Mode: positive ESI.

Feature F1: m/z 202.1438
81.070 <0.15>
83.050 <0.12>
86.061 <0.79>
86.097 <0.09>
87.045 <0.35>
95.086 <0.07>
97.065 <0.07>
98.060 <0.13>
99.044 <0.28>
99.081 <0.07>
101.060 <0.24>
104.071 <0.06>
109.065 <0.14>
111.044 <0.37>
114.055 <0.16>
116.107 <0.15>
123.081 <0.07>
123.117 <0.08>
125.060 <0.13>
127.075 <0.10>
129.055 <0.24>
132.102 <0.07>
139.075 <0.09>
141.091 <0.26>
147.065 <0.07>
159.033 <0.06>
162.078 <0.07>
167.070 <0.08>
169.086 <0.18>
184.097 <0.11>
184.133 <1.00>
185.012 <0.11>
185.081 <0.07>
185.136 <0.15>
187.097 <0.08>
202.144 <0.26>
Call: Likely formula C10H19NO3 ([M+H]+, ion C10H20NO3+). (p = 0.89). It comes off at 0.9 min.

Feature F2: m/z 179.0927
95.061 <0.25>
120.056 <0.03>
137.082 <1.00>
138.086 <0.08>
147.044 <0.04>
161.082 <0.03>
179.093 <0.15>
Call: Assigned ions: 137.082 C6H9N4+, 95.061 C5H7N2+. The ion is C8H11N4O+. (p = 1.00). It comes off at 0.0 min.

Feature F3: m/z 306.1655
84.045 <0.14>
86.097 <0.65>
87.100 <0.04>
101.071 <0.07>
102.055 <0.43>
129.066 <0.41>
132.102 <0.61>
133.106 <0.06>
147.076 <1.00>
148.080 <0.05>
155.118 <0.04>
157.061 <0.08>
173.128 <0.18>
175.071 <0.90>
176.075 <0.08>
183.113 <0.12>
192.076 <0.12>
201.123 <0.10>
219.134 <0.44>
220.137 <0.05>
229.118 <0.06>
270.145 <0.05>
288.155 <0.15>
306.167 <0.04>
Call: Assigned ions: 219.134 C9H19N2O4+, 175.071 C6H11N2O4+, 147.076 C5H11N2O3+, 132.102 C6H14NO2+, 102.055 C4H8NO2+, 86.097 C5H12N+. Likely formula C12H23N3O6 ([M+H]+, ion C12H24N3O6+). Class: Polypeptides. (p = 0.98). It comes off at 0.6 min.
Chance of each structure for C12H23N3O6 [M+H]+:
Ser-Ser-Leu, CC(C)CC(NC(=O)C(CO)NC(=O)C(N)CO)C(=O)O: 49%
Ser-Ser-Ile, CCC(C)C(NC(=O)C(CO)NC(=O)C(N)CO)C(=O)O: 10%
something else: 41%

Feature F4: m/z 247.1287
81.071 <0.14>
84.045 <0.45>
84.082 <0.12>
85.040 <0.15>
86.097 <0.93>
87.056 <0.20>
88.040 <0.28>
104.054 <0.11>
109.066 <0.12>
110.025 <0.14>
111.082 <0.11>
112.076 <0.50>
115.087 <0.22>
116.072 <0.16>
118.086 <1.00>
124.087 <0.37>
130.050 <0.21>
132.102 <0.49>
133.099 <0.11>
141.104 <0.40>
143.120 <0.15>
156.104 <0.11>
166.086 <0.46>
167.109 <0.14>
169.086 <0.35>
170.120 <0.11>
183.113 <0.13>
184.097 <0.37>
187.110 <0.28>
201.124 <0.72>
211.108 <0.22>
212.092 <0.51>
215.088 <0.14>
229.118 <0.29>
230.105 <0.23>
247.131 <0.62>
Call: No confident match or formula. It comes off at 0.6 min.

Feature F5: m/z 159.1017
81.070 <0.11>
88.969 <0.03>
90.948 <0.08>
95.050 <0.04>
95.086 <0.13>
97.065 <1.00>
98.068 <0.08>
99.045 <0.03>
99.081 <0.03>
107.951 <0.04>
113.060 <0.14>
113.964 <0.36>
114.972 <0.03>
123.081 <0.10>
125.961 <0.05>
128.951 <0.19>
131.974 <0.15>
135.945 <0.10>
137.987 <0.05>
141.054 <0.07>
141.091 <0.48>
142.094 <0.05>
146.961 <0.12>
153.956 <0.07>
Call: Assigned ions: 141.091 C8H13O2+, 113.060 C6H9O2+, 97.065 C6H9O+, 95.086 C7H11+, 81.070 C6H9+. Likely formula C8H14O3 ([M+H]+, ion C8H15O3+). (p = 0.96). It comes off at 0.8 min.

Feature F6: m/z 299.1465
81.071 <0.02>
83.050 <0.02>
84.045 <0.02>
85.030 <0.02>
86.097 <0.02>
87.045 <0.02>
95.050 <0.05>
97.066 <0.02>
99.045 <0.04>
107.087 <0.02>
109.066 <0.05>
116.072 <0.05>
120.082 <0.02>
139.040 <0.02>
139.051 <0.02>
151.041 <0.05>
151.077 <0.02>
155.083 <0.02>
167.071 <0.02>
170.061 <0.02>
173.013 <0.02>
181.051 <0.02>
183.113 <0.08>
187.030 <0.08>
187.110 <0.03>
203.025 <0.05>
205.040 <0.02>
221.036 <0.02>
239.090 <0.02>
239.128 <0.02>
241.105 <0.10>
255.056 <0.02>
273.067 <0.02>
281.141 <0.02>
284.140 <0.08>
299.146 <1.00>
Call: Not annotated. It comes off at 0.8 min.

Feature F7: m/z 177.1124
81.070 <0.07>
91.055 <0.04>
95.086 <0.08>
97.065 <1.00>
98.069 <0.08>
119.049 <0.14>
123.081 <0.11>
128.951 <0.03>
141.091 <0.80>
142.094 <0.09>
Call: Main product ions: 141.091 C8H13O2+, 97.065 C6H9O+, 95.086 C7H11+, 81.070 C6H9+. Likely formula C8H16O4 ([M+H]+, ion C8H17O4+). (p = 0.97). It comes off at 0.8 min.
Chance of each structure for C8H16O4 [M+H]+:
CC(O)C1(O)CCC(O)OC1C (in silico): 18%
2,3-Dihydropyrenophorolic acid, CC(O)CCC(O)CCC(=O)O: 4%
something else: 78%

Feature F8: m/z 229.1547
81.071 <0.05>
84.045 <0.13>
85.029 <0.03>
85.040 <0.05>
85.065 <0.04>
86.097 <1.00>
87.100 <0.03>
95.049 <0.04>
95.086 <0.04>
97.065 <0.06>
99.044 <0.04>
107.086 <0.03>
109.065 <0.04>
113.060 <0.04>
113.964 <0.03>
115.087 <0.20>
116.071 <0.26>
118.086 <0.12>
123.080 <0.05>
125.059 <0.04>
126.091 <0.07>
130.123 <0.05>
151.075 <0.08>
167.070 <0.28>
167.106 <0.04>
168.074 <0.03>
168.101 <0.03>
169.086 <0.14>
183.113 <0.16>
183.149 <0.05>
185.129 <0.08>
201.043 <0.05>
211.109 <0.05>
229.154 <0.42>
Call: Main product ions: 116.071 C5H10NO2+, 115.087 C5H11N2O+, 86.097 C5H12N+. Likely formula C11H20N2O3 ([M+H]+, ion C11H21N2O3+). Class: Carboxylic acids and derivatives. (p = 0.94). It comes off at 0.7 min.
Chance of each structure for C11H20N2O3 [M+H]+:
Leucylproline, CC(C)CC(N)C(=O)N1CCCC1C(=O)O: 9%
H-Ile-Pro-OH, CCC(C)C(N)C(=O)N1CCCC1C(=O)O: 3%
something else: 88%

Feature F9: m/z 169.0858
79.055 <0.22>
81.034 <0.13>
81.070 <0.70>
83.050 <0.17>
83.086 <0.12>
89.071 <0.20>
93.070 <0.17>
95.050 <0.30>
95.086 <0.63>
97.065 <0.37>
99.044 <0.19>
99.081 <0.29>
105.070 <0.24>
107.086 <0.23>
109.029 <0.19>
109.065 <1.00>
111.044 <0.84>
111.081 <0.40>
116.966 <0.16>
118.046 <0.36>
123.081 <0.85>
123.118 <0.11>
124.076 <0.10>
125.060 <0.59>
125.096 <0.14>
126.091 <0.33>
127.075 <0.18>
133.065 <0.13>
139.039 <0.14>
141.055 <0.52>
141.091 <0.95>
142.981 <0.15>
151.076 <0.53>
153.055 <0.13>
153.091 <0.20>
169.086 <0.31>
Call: Likely formula C9H12O3 ([M+H]+, ion C9H13O3+). (p = 0.93). It comes off at 0.9 min.

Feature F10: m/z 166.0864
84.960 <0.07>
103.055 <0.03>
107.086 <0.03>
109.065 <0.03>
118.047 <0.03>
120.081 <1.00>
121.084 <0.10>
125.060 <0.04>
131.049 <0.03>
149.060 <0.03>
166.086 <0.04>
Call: The ion is C9H12NO2+. (p = 1.00). It comes off at 0.9 min.

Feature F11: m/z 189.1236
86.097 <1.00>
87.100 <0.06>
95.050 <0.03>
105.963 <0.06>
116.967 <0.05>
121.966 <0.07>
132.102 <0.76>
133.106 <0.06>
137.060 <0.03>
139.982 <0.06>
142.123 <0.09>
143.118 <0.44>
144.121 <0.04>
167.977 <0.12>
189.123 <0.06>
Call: Main product ions: 143.118 C7H15N2O+, 132.102 C6H14NO2+, 86.097 C5H12N+. Likely formula C8H16N2O3 ([M+H]+, ion C8H17N2O3+). Class: Carboxylic acids and derivatives. (p = 1.00). It comes off at 0.7 min.
Chance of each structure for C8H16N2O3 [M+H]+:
Gly-Leu, CC(C)CC(NC(=O)CN)C(=O)O: 35%
Gly-Ile, CCC(C)C(NC(=O)CN)C(=O)O: 8%
something else: 57%

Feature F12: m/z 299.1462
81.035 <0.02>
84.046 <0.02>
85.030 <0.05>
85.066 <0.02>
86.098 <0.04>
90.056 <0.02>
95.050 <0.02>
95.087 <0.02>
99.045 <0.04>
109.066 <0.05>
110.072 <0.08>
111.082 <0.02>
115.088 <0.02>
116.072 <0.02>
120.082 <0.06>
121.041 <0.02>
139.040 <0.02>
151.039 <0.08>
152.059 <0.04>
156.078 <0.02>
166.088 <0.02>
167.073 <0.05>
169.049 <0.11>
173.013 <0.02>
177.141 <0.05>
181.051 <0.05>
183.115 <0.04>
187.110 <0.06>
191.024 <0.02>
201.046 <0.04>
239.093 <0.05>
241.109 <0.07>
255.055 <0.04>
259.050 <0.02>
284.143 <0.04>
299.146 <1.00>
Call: Unknown. It comes off at 0.7 min.

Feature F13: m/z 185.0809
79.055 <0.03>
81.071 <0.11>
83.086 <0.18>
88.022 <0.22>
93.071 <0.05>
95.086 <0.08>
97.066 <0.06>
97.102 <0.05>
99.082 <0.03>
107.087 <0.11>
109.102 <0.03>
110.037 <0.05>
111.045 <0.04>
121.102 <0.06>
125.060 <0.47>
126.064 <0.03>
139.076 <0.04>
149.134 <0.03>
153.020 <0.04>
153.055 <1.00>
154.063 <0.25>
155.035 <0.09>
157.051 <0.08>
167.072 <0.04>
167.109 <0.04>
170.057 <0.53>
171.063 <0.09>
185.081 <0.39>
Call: Fragment formulas: 153.055 C8H9O3+, 125.060 C7H9O2+. Likely formula C9H12O4 ([M+H]+, ion C9H13O4+). Class: Phenols. (p = 0.99). It comes off at 0.1 min.

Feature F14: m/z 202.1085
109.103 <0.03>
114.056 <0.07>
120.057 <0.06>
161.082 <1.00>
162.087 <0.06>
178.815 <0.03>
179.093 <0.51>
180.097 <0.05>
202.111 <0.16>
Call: The ion is C10H12N5+. (p = 0.99). It comes off at 0.1 min.

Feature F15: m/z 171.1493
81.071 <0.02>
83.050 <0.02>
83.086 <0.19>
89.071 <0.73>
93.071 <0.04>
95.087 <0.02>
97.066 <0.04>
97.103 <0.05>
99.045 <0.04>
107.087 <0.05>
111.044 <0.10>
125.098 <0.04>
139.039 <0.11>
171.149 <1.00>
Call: Fragments: 97.066 C6H9O+, 89.071 C3H9N2O+, 83.086 C6H11+. Likely formula C9H18N2O ([M+H]+, ion C9H19N2O+). (p = 0.90). It comes off at 0.0 min.
Chance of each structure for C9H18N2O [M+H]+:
3-Cyclohexyl-1,1-dimethylurea, CN(C)C(=O)NC1CCCCC1: 25%
1-Cyclohexyl-3-ethylurea, CCNC(=O)NC1CCCCC1: 5%
something else: 70%

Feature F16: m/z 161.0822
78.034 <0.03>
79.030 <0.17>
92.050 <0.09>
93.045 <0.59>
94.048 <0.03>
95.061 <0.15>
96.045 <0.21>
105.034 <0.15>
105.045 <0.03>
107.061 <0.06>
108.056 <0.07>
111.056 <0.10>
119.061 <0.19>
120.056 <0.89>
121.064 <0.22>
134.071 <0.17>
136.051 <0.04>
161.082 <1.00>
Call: Fragments: 134.071 C7H8N3+, 120.056 C6H6N3+, 119.061 C7H7N2+, 95.061 C5H7N2+, 93.045 C5H5N2+, 79.030 C4H3N2+. The ion is C8H9N4+. (p = 0.97). It comes off at 0.0 min.

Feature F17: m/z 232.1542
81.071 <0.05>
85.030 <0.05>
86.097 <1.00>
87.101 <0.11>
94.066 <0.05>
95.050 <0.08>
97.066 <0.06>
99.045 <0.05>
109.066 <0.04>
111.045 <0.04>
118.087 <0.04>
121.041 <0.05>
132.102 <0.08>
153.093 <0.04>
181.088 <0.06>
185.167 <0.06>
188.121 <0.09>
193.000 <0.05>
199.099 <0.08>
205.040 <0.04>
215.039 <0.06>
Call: Peaks explained: 132.102 C6H14NO2+, 95.050 C6H7O+, 86.097 C5H12N+. The ion is C11H22NO4+. Class: Carboxylic acids and derivatives. (p = 1.00). It comes off at 0.9 min.

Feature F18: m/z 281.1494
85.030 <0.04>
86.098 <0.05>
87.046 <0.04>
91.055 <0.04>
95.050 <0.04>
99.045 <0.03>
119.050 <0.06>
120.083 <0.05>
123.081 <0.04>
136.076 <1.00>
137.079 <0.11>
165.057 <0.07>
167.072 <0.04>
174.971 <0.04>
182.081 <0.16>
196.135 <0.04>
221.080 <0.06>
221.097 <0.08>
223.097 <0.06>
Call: Peaks explained: 223.097 C12H15O4+, 221.080 C12H13O4+, 182.081 C9H12NO3+, 136.076 C8H10NO+. Likely formula C14H20N2O4 ([M+H]+, ion C14H21N2O4+). Class: Carboxylic acids and derivatives. (p = 0.97). It comes off at 0.7 min.

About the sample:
Sample origin: Homo sapiens
MS platform: Q Exactive
Preparation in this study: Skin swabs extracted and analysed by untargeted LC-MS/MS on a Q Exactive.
Sample metadata: material: skin swab
Project: MS Person Group 2
